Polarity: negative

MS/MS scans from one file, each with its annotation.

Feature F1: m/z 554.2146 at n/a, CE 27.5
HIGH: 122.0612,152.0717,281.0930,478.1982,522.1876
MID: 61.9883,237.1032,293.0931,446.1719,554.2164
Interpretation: Composition C28H32N3O9-; not identified further. Estimated probability 0.93.
Peaks:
- 554.2164 C28H32N3O9- precursor
- 478.1982 C26H28N3O6- loss of C2H4O3
- 446.1719 C25H24N3O5- loss of C3H8O4
- 293.0931 C17H13N2O3-
- 281.0930 C16H13N2O3-
- 237.1032 C15H13N2O-
- 152.0717 C8H10NO2-
- 122.0612 C7H8NO-

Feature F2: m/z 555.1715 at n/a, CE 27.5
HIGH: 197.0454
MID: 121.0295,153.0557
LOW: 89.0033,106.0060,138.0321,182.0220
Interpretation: Ion C25H31O14-, likely [M-H]- of C25H32O14; structure open. Class: Tannins. Estimated probability 0.97.
Peaks:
- 197.0454 C9H9O5-
- 153.0557 C8H9O3-
- 121.0295 C7H5O2-

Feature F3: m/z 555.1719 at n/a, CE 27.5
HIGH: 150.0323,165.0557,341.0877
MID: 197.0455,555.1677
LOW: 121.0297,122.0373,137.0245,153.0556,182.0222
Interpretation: Ion C25H31O14-, likely [M-H]- of C25H32O14; structure open. Estimated probability 1.00.
Candidates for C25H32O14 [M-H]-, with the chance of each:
- 0.11 COc1cc(C(O)C(O)CO)ccc1OC1OC(COC(=O)c2cc(OC)c(O)c(OC)c2)C(O)C(O)C1O (in silico)
- 0.89 something else
Peaks:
- 555.1677 C25H31O14- precursor
- 341.0877 C15H17O9-
- 197.0455 C9H9O5-
- 165.0557 C9H9O3-
- 153.0556 C8H9O3-
- 150.0323 C8H6O3-•
- 137.0245 C7H5O3-
- 121.0297 C7H5O2-

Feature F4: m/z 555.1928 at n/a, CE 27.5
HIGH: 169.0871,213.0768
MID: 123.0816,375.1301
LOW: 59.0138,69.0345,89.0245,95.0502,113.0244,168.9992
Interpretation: Tentative composition C22H35O16-. Estimated probability 0.82.
Peaks:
- 375.1301 C16H23O10- loss of C6H12O6
- 213.0768 C10H13O5-
- 169.0871 C9H13O3-
- 168.9992 C3H5O8-
- 123.0816 C8H11O-
- 69.0345 C4H5O-
- 59.0138 C2H3O2-

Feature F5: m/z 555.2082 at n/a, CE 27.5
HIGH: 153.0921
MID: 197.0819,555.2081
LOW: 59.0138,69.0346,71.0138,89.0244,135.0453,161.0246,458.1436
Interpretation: Composition C26H35O13-; not identified further. Estimated probability 1.00.
Peaks:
- 555.2081 C26H35O13- precursor
- 197.0819 C10H13O4-
- 161.0246 C9H5O3-
- 153.0921 C9H13O2-
- 135.0453 C8H7O2-
- 89.0244 C3H5O3-
- 71.0138 C3H3O2-
- 69.0346 C4H5O-
- 59.0138 C2H3O2-

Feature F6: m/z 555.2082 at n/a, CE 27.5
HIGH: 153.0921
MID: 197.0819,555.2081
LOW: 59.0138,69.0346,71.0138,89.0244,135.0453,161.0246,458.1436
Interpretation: Composition C26H35O13-; not identified further. Estimated probability 1.00.
Peaks:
- 555.2081 C26H35O13- precursor
- 197.0819 C10H13O4-
- 161.0246 C9H5O3-
- 153.0921 C9H13O2-
- 135.0453 C8H7O2-
- 89.0244 C3H5O3-
- 71.0138 C3H3O2-
- 69.0346 C4H5O-
- 59.0138 C2H3O2-

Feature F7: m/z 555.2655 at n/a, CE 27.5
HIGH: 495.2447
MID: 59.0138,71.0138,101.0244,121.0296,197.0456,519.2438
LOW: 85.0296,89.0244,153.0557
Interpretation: Composition C24H43O14-; not identified further. Estimated probability 0.99.
Peaks:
- 495.2447 C22H39O12- loss of C2H4O2
- 197.0456 C9H9O5-
- 153.0557 C8H9O3-
- 121.0296 C7H5O2-
- 101.0244 C4H5O3-
- 89.0244 C3H5O3-
- 85.0296 C4H5O2-
- 71.0138 C3H3O2-
- 59.0138 C2H3O2-

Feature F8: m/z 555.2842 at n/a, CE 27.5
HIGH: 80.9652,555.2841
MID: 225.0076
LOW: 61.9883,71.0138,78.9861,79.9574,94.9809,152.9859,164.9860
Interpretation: Composition C25H47O11S-; not identified further. Class: Glycerolipids. Estimated probability 1.00.
Peaks:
- 555.2841 C25H47O11S- precursor
- 225.0076 C6H9O7S-
- 164.9860 C4H5O5S-
- 152.9859 C3H5O5S-
- 94.9809 CH3O3S-
- 80.9652 HO3S-
- 78.9861 CH3O2S-
- 71.0138 C3H3O2-

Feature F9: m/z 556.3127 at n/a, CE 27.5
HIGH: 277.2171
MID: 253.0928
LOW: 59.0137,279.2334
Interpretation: No confident match or formula.

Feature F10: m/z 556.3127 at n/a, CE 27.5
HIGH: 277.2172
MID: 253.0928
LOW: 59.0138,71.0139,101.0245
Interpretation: No annotation.

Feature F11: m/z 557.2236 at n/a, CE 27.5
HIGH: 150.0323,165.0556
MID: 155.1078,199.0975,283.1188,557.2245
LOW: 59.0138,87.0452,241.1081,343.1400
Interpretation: Composition C26H37O13-; not identified further. Estimated probability 0.99.
Peaks:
- 557.2245 C26H37O13- precursor
- 343.1400 C16H23O8-
- 283.1188 C14H19O6-
- 241.1081 C12H17O5-
- 199.0975 C10H15O4-
- 165.0556 C9H9O3-
- 155.1078 C9H15O2-
- 150.0323 C8H6O3-•
- 87.0452 C4H7O2-
- 59.0138 C2H3O2-

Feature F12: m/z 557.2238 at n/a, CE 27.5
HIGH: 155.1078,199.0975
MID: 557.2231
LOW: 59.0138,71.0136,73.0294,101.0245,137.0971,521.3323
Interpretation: Composition C26H37O13-; not identified further. Estimated probability 1.00.
Peaks:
- 557.2231 C26H37O13- precursor
- 199.0975 C10H15O4-
- 155.1078 C9H15O2-
- 137.0971 C9H13O-
- 59.0138 C2H3O2-

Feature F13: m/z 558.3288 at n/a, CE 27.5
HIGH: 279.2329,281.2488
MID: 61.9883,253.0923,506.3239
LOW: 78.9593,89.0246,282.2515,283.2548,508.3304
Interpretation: Unassigned.

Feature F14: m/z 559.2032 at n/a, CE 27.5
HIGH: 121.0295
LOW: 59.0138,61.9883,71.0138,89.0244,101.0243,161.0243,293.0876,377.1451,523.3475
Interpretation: Composition C25H35O14-; not identified further. Estimated probability 0.94.
Peaks:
- 377.1451 C16H25O10- loss of C9H10O4
- 293.0876 C11H17O9-
- 161.0243 C9H5O3-
- 121.0295 C7H5O2-
- 101.0243 C4H5O3-
- 89.0244 C3H5O3-
- 71.0138 C3H3O2-
- 59.0138 C2H3O2-

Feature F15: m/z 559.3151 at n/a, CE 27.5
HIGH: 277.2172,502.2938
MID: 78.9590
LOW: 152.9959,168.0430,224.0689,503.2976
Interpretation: Unknown.

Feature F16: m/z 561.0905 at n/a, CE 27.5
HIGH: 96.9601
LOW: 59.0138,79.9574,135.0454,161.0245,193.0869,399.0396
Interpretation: No confident match or formula.

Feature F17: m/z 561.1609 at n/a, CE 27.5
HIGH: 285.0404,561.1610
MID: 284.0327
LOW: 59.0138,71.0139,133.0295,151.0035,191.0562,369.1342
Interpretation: Ion C27H29O13-, likely [M-H]- of C27H30O13; structure open. Class: Flavonoids. Estimated probability 0.99.
Peaks:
- 561.1610 C27H29O13- precursor
- 369.1342 C21H21O6- loss of C6H8O7
- 285.0404 C15H9O6-
- 284.0327 C15H8O6-•
- 191.0562 C7H11O6-
- 133.0295 C8H5O2-
- 71.0139 C3H3O2-
- 59.0138 C2H3O2-

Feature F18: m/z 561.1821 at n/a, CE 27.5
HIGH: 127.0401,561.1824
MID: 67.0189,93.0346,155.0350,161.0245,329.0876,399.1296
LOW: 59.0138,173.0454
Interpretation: Level 4: C24H33O15-.
Peaks:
- 561.1824 C24H33O15- precursor
- 399.1296 C18H23O10- loss of C6H10O5
- 329.0876 C14H17O9-
- 173.0454 C7H9O5-
- 161.0245 C9H5O3-
- 155.0350 C7H7O4-
- 127.0401 C6H7O3-
- 93.0346 C6H5O-
- 67.0189 C4H3O-
- 59.0138 C2H3O2-

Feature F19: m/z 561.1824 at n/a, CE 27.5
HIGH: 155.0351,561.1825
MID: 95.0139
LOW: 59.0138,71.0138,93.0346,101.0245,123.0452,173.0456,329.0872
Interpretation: Composition C24H33O15-; not identified further. Estimated probability 0.96.
Peaks:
- 561.1825 C24H33O15- precursor
- 173.0456 C7H9O5-
- 155.0351 C7H7O4-
- 123.0452 C7H7O2-
- 101.0245 C4H5O3-
- 95.0139 C5H3O2-
- 93.0346 C6H5O-
- 71.0138 C3H3O2-
- 59.0138 C2H3O2-

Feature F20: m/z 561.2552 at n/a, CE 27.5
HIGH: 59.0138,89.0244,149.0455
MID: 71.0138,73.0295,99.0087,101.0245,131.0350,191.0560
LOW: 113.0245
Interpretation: Composition C26H41O13-; not identified further. Estimated probability 0.99.
Peaks:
- 191.0560 C7H11O6-
- 149.0455 C5H9O5-
- 131.0350 C5H7O4-
- 113.0245 C5H5O3-
- 101.0245 C4H5O3-
- 99.0087 C4H3O3-
- 89.0244 C3H5O3-
- 73.0295 C3H5O2-
- 71.0138 C3H3O2-
- 59.0138 C2H3O2-

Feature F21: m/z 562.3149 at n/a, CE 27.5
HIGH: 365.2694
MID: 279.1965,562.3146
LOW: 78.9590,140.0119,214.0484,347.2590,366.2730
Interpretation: Ion C27H49NO9P-, likely [M-H]- of C27H50NO9P; structure open. Estimated probability 0.96.
Peaks:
- 562.3146 C27H49NO9P- precursor
- 365.2694 C22H37O4- loss of C5H12NO5P
- 347.2590 C22H35O3-
- 279.1965 C17H27O3-
- 78.9590 O3P-

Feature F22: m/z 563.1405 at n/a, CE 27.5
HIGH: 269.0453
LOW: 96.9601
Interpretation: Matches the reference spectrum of Apiin. Formula C26H28O14, ion [M-H]-, structure O=c1cc(-c2ccc(O)cc2)oc2cc(OC3OC(CO)C(O)C(O)C3OC3OCC(O)(CO)C3O)cc(O)c12. Regioisomers cannot be ruled out by MS2.
Peaks:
- 269.0453 C15H9O5-

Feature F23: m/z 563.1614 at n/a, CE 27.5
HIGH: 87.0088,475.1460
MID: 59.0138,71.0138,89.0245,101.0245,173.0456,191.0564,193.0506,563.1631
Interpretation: Ion C23H31O16-, likely [M-H]- of C23H32O16; structure open. Estimated probability 0.97.
Peaks:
- 563.1631 C23H31O16- precursor
- 475.1460 C20H27O13- loss of C3H4O3
- 193.0506 C10H9O4-
- 191.0564 C7H11O6-
- 173.0456 C7H9O5-
- 101.0245 C4H5O3-
- 89.0245 C3H5O3-
- 87.0088 C3H3O3-
- 71.0138 C3H3O2-
- 59.0138 C2H3O2-

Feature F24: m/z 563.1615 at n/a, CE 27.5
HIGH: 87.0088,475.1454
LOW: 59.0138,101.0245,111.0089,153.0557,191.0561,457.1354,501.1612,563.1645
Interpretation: Composition C23H31O16-; not identified further. Estimated probability 0.99.
Peaks:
- 563.1645 C23H31O16- precursor
- 501.1612 C22H29O13- loss of CH2O3
- 475.1454 C20H27O13- loss of C3H4O3
- 457.1354 C20H25O12- loss of C3H6O4
- 191.0561 C7H11O6-
- 153.0557 C8H9O3-
- 111.0089 C5H3O3-
- 101.0245 C4H5O3-
- 87.0088 C3H3O3-
- 59.0138 C2H3O2-

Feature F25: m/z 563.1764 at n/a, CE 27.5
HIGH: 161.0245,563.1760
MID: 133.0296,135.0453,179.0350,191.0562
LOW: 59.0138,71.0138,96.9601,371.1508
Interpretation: Ion C27H31O13-, likely [M-H]- of C27H32O13; structure open. Estimated probability 0.97.
Peaks:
- 563.1760 C27H31O13- precursor
- 371.1508 C21H23O6- loss of C6H8O7
- 191.0562 C7H11O6-
- 179.0350 C9H7O4-
- 161.0245 C9H5O3-
- 135.0453 C8H7O2-
- 133.0296 C8H5O2-
- 71.0138 C3H3O2-
- 59.0138 C2H3O2-

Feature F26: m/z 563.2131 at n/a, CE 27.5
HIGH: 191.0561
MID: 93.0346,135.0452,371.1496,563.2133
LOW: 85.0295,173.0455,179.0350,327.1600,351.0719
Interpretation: Composition C28H35O12-; not identified further. Estimated probability 0.98.
Peaks:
- 563.2133 C28H35O12- precursor
- 371.1496 C21H23O6- loss of C7H12O6
- 351.0719 C16H15O9-
- 327.1600 C20H23O4-
- 191.0561 C7H11O6-
- 179.0350 C9H7O4-
- 173.0455 C7H9O5-
- 135.0452 C8H7O2-
- 93.0346 C6H5O-
- 85.0295 C4H5O2-

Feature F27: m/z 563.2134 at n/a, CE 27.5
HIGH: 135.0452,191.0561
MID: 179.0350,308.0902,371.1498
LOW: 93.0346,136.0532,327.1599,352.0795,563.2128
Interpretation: Composition C28H35O12-; not identified further. Class: Organooxygen compounds. Estimated probability 0.98.
Peaks:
- 563.2128 C28H35O12- precursor
- 371.1498 C21H23O6- loss of C7H12O6
- 327.1599 C20H23O4-
- 308.0902 C15H16O7-•
- 191.0561 C7H11O6-
- 179.0350 C9H7O4-
- 136.0532 C8H8O2-•
- 135.0452 C8H7O2-
- 93.0346 C6H5O-

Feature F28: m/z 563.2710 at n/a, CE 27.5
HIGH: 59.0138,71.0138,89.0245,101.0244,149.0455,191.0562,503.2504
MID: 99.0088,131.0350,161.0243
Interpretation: Composition C26H43O13-; not identified further. Estimated probability 0.99.
Peaks:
- 503.2504 C24H39O11- loss of C2H4O2
- 191.0562 C7H11O6-
- 161.0243 C9H5O3-
- 149.0455 C5H9O5-
- 131.0350 C5H7O4-
- 101.0244 C4H5O3-
- 99.0088 C4H3O3-
- 89.0245 C3H5O3-
- 71.0138 C3H3O2-
- 59.0138 C2H3O2-

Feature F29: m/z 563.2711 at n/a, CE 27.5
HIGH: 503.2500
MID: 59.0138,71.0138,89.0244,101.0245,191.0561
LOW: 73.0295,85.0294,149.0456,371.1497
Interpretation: Composition C26H43O13-; not identified further. Estimated probability 0.96.
Peaks:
- 503.2500 C24H39O11- loss of C2H4O2
- 191.0561 C7H11O6-
- 149.0456 C5H9O5-
- 101.0245 C4H5O3-
- 89.0244 C3H5O3-
- 85.0294 C4H5O2-
- 73.0295 C3H5O2-
- 71.0138 C3H3O2-
- 59.0138 C2H3O2-

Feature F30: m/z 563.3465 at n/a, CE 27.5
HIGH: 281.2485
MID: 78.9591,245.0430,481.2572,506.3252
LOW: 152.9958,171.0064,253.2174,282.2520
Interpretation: Ion C27H52N2O8P-, likely [M-H]- of C27H53N2O8P; structure open. Estimated probability 0.94.
Candidates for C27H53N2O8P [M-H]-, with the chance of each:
- 0.13 CCCCCCCCC=CCCCCCCCC(=O)OCC(COP(=O)(O)OCCN(C)C)OC(=O)NC (in silico)
- 0.87 something else
Peaks:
- 506.3252 C25H49NO7P- loss of C2H3NO
- 281.2485 C18H33O2-
- 253.2174 C16H29O2-
- 245.0430 C6H14O8P-
- 152.9958 C3H6O5P-
- 78.9591 O3P-

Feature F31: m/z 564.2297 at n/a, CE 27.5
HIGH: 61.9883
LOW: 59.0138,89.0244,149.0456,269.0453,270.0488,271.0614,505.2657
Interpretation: Formula only (level 4): ion C24H38NO14-; adduct uncertain.
Peaks:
- 271.0614 C15H11O5-
- 269.0453 C15H9O5-
- 89.0244 C3H5O3-
- 59.0138 C2H3O2-

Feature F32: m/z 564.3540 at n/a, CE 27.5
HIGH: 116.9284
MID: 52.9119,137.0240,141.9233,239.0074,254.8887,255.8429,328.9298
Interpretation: Unassigned.

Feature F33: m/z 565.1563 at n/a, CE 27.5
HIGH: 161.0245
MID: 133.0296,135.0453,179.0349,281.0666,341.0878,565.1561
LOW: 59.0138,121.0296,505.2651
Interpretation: Ion C26H29O14-, likely [M-H]- of C26H30O14; structure open. Estimated probability 1.00.
Candidates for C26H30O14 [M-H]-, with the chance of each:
- 0.12 C=CC1C(OC2OC(COC(=O)C=Cc3ccc(O)c(O)c3)C(O)C(O)C2O)OC=C(C(=O)OC)C1CC(=O)O (in silico)
- 0.03 COC(=O)C1=COC(OC2OC(COC(=O)C=Cc3ccc(O)c(O)c3)C(O)C(O)C2O)C2C(C)OC(=O)CC12 (in silico)
- 0.85 something else
Peaks:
- 565.1561 C26H29O14- precursor
- 341.0878 C15H17O9-
- 281.0666 C13H13O7-
- 179.0349 C9H7O4-
- 161.0245 C9H5O3-
- 135.0453 C8H7O2-
- 133.0296 C8H5O2-
- 121.0296 C7H5O2-
- 59.0138 C2H3O2-

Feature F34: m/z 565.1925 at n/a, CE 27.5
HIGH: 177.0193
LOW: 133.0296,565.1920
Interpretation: Ion C27H33O13-, likely [M-H]- of C27H34O13; structure open. Estimated probability 0.92.
Peaks:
- 565.1920 C27H33O13- precursor
- 177.0193 C9H5O4-
- 133.0296 C8H5O2-

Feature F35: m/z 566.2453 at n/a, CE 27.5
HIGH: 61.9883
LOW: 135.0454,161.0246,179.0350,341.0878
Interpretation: Not annotated.

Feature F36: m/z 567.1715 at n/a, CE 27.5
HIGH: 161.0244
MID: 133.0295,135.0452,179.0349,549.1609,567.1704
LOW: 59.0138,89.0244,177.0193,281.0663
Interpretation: Ion C26H31O14-, likely [M-H]- of C26H32O14; structure open. Estimated probability 1.00.
Peaks:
- 567.1704 C26H31O14- precursor
- 549.1609 C26H29O13- loss of H2O
- 281.0663 C13H13O7-
- 179.0349 C9H7O4-
- 177.0193 C9H5O4-
- 161.0244 C9H5O3-
- 135.0452 C8H7O2-
- 133.0295 C8H5O2-
- 89.0244 C3H5O3-
- 59.0138 C2H3O2-

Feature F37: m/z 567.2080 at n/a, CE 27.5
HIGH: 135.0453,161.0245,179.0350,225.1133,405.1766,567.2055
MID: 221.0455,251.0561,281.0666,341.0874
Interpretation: Unassigned.

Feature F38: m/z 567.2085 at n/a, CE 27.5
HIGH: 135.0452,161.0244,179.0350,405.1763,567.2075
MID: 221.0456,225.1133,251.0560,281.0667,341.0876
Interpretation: Composition C27H35O13-; not identified further. Estimated probability 1.00.
Peaks:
- 567.2075 C27H35O13- precursor
- 405.1763 C18H29O10- loss of C9H6O3
- 341.0876 C15H17O9-
- 281.0667 C13H13O7-
- 251.0560 C12H11O6-
- 225.1133 C12H17O4-
- 221.0456 C11H9O5-
- 179.0350 C9H7O4-
- 161.0244 C9H5O3-
- 135.0452 C8H7O2-
